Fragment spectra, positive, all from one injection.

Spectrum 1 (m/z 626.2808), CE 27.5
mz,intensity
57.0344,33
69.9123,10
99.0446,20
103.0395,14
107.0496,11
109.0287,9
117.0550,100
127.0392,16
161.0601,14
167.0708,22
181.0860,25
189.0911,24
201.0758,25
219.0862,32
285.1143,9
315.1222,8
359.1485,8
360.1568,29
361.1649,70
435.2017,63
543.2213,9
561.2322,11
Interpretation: Likely formula C30H40O13 ([M+NH4]+, ion C30H44NO13+).

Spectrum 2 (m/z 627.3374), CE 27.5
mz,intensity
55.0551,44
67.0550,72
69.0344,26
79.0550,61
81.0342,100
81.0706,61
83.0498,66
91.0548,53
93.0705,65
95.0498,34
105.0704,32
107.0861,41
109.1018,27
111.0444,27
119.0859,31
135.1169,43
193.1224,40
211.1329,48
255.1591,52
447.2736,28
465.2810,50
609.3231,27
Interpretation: Ion formula C32H51O12+; adduct and structure open.

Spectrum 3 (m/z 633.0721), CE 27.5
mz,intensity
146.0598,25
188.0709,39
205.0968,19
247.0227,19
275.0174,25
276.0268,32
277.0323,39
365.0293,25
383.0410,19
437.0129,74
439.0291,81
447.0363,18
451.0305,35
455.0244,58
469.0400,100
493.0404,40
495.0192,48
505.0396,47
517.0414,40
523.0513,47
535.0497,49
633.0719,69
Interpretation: Likely formula C27H20O18 ([M+H]+, ion C27H21O18+). Class: Tannins.
Ranked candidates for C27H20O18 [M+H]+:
Castalin, O=C1OC(CO)C(O)C2OC(=O)c3c(c(O)c(O)c(O)c3-c3c(O)c(O)c(O)c4c3C(=O)OC2C4O)-c2c1cc(O)c(O)c2O 10%
O=C(O)c1c(-c2c(O)c(O)c(O)c3cc(C(O)C(O)C(O)CO)oc(=O)c23)c(O)c(O)c2oc(=O)c3cc(O)c(O)c(O)c3c12 (in silico) 3%
none of these 87%

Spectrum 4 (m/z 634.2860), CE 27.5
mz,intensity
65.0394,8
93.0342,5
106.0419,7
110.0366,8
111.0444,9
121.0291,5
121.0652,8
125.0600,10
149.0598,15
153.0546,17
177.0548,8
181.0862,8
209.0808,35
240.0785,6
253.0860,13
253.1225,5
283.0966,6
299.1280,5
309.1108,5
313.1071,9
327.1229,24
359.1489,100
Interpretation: Likely formula C32H40O12 ([M+NH4]+, ion C32H44NO12+).
Ranked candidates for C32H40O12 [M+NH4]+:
COc1cc(C(O)C(CO)Oc2c(OC)cc(C3Oc4c(OC)cc(CCCO)cc4C3CO)cc2OC)cc(OC)c1O (in silico) 15%
none of these 85%

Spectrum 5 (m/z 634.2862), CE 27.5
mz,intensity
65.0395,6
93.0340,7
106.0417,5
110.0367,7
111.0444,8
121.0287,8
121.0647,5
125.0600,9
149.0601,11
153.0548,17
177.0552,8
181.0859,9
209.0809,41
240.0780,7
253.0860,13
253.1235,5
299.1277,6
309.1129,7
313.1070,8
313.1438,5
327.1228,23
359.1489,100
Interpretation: Likely formula C32H40O12 ([M+NH4]+, ion C32H44NO12+).
Ranked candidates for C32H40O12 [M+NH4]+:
COc1cc(C(O)C(CO)Oc2c(OC)cc(C3Oc4c(OC)cc(CCCO)cc4C3CO)cc2OC)cc(OC)c1O (in silico) 15%
none of these 85%

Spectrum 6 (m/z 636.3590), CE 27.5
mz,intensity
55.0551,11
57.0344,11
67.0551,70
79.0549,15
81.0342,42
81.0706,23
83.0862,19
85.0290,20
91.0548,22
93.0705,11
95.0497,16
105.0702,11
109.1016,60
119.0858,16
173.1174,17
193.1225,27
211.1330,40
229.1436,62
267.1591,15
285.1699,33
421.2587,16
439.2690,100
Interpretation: Likely formula C30H50O13 ([M+NH4]+, ion C30H54NO13+).

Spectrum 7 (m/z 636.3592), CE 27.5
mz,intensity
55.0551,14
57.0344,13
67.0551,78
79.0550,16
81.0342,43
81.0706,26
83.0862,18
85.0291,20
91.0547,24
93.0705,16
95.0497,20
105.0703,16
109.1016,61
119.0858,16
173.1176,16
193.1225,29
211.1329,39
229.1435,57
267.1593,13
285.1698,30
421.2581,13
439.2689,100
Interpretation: Likely formula C30H50O13 ([M+NH4]+, ion C30H54NO13+).

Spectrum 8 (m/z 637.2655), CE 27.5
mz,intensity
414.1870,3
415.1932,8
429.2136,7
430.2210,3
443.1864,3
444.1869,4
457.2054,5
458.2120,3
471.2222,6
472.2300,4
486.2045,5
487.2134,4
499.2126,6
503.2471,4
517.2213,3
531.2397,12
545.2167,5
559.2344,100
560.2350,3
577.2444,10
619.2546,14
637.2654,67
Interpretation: Likely formula C36H36N4O7 ([M+H]+, ion C36H37N4O7+). Class: Tetrapyrroles and derivatives.

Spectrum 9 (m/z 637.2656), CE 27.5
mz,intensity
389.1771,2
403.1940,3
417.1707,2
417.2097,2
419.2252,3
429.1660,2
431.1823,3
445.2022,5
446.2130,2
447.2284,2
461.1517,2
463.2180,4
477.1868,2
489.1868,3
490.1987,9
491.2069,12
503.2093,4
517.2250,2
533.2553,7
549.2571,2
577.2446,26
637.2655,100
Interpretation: Likely formula C36H36N4O7 ([M+H]+, ion C36H37N4O7+). Class: Tetrapyrroles and derivatives.
Ranked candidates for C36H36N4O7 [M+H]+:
C=CC1=C(C)C2=NC1=CC1=NC(=CC3=NC4=C(C5=NC(=C2)C(C)C5CCC(=O)OC)C(O)(C(=O)OC)OC(=O)C4=C3C)C(CC)=C1C 10%
none of these 90%

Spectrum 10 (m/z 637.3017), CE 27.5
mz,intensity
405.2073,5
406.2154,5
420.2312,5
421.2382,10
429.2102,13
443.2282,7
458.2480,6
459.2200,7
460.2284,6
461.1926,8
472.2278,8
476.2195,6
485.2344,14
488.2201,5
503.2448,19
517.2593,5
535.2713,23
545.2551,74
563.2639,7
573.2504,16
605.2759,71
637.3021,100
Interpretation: Likely formula C37H40N4O6 ([M+H]+, ion C37H41N4O6+).
Ranked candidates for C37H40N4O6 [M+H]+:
C=Cc1c(C)c2cc3[nH]c(cc4nc(c(CC(=O)OC)c5nc(cc1[nH]2)C(C)=C5C(=O)OC)C(CCC(=O)OC)C4C)c(C)c3C=C 23%
none of these 77%

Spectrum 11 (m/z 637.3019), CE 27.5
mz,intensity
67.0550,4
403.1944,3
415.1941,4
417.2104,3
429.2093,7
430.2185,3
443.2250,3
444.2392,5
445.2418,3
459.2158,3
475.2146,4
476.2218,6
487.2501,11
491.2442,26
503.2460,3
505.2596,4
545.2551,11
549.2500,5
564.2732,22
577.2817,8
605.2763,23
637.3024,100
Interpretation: Likely formula C37H40N4O6 ([M+H]+, ion C37H41N4O6+). Class: Tetrapyrroles and derivatives.

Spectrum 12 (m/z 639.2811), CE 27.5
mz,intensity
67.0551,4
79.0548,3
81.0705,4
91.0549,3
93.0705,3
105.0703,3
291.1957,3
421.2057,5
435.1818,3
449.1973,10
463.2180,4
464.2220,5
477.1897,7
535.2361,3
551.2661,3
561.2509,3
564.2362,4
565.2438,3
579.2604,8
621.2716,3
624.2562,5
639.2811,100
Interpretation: Likely formula C36H38N4O7 ([M+H]+, ion C36H39N4O7+).

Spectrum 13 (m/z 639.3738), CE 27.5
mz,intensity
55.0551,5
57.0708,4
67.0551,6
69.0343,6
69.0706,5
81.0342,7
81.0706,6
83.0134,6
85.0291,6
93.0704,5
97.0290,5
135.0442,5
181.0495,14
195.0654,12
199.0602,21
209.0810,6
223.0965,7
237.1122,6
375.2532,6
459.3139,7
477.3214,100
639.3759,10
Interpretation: Ion formula C34H55O11+; adduct and structure open.

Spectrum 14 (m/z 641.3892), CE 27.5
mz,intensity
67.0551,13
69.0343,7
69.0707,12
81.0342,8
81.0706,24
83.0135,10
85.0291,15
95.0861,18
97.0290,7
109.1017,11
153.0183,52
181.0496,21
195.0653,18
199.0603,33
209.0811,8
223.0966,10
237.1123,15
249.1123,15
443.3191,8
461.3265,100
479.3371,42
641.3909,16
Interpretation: Ion formula C34H57O11+; adduct and structure open.

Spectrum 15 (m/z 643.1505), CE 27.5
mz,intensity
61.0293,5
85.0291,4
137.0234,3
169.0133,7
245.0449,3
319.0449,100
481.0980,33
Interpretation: [M+H]+ of C27H30O18: Myricetin 3,3'-digalactoside, O=c1c(OC2OC(CO)C(O)C(O)C2O)c(-c2cc(O)c(O)c(OC3OC(CO)C(O)C(O)C3O)c2)oc2cc(O)cc(O)c12, or an isomer much like it. Class: Flavonoids.

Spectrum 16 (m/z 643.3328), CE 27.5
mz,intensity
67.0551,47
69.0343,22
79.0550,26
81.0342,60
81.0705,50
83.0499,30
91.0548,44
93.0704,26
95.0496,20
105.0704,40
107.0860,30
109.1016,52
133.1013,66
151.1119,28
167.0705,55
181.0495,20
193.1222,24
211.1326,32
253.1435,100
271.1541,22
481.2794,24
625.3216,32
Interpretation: Ion formula C32H51O13+; adduct and structure open.

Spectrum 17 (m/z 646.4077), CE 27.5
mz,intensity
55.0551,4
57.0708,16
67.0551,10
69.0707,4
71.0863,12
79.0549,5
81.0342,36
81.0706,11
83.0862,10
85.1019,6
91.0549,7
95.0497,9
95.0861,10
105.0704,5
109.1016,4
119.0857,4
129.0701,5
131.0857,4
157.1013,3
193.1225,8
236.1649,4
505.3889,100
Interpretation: Ion formula C33H61NO9P+; adduct and structure open. Class: Glycerophospholipids.

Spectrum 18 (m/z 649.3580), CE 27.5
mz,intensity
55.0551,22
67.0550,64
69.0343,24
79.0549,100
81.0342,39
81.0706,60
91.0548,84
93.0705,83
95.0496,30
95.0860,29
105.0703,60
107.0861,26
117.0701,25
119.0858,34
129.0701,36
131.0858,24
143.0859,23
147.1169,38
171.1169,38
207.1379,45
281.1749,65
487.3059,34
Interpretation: Ion formula C35H53O11+; adduct and structure open.

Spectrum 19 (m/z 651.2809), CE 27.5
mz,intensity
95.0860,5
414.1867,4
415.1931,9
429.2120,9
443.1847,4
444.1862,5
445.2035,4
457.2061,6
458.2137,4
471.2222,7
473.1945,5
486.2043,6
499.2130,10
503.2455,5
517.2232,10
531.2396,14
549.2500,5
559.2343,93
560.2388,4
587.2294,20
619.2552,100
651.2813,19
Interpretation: Likely formula C37H38N4O7 ([M+H]+, ion C37H39N4O7+). Class: Tetrapyrroles and derivatives.
Ranked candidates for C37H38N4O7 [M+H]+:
Petasiphyll A, C=Cc1c(C)c2cc3nc(c4c5[nH]c(cc6nc(cc1[nH]2)C(C=O)=C6CC)c(C)c5C(=O)C4(OC)C(=O)OC)C(CCC(=O)OC)C3C 13%
C=Cc1c(C)c2cc3nc(c(C(=O)C(=O)OC)c4nc(cc5[nH]c(cc1[nH]2)c(C)c5CC)C(C)=C4C(=O)OC)C(CCC(=O)OC)=C3C (in silico) 5%
none of these 82%

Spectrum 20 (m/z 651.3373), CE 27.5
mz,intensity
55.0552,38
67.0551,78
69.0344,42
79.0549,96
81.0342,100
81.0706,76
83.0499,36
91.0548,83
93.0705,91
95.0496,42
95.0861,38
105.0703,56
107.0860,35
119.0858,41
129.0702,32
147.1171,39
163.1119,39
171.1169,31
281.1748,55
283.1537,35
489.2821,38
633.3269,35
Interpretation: Ion formula C34H51O12+; adduct and structure open.

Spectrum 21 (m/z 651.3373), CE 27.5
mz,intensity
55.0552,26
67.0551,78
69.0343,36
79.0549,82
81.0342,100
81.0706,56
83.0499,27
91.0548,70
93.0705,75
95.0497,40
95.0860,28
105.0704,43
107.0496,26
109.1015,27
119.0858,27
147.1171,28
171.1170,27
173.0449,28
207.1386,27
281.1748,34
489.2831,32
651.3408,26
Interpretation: Ion formula C34H51O12+; adduct and structure open.

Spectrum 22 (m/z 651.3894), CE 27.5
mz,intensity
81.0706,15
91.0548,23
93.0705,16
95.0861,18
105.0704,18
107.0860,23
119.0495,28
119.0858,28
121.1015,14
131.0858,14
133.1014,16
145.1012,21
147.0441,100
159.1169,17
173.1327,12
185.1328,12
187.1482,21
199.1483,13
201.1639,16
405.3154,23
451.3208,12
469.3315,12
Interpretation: Likely formula C39H54O8 ([M+H]+, ion C39H55O8+).

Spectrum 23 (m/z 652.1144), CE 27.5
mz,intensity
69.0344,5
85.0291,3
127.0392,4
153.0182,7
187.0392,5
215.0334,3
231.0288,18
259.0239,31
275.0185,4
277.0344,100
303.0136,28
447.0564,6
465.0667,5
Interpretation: Likely formula C27H22O18 ([M+NH4]+, ion C27H26NO18+). Class: Tannins.

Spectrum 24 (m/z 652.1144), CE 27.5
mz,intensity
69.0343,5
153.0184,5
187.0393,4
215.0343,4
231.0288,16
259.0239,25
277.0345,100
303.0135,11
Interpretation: Likely formula C27H22O18 ([M+NH4]+, ion C27H26NO18+). Class: Tannins.

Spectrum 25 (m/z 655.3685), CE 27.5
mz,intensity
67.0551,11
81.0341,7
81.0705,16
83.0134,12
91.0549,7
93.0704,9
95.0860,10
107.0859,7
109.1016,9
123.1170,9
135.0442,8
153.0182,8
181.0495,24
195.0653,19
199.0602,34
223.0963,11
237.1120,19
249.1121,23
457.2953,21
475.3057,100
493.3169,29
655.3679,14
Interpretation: Ion formula C34H55O12+; adduct and structure open.

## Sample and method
Source given for the study: Syzygium hancei
Acquired on: Q Exactive
Study: Reference metabolome of Syzygium hancei, several tissues, redundant spectra removed
